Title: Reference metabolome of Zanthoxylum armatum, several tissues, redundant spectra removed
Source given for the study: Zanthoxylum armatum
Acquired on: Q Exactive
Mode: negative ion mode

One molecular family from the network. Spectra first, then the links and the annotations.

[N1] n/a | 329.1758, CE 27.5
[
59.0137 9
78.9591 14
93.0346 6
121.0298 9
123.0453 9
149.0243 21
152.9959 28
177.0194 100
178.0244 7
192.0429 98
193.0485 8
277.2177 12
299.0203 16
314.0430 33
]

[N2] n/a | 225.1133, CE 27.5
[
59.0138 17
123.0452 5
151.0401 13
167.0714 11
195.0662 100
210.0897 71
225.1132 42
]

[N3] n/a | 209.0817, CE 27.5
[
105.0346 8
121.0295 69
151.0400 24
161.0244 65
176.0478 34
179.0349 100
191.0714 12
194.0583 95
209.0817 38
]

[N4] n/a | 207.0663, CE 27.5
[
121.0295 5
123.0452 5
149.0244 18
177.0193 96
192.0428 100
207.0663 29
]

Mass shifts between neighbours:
N2 - N4: 18.0470 (+CH6)
N1 - N4: 122.1095 (+C9H14)
N3 - N4: 2.0154 (+H2)

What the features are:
N4: Level 2: Sinapaldehyde | C11H12O4 | [M-H]- | COc1cc(C=CC=O)cc(OC)c1O
N2: Level 3: related to the [M-H]- ion of 3',5'-Dimethoxy-4'-hydroxyacetophenone, COc1cc(C(C)=O)cc(OC)c1O, with +C2H6 (+30.0470 Da). So [M-H]- of C12H18O4. Treat the relationship as a lead only.
N1: C20H25O4-; most likely C20H26O4 as [M-H]-. No structure assigned. Estimated probability 0.91.
N3: Peaks explained: 179.0349 C9H7O4-, 161.0244 C9H5O3-, 121.0295 C7H5O2-. Ion formula C11H13O4-; adduct and structure open. Likely class: Phenols. Estimated probability 1.00.
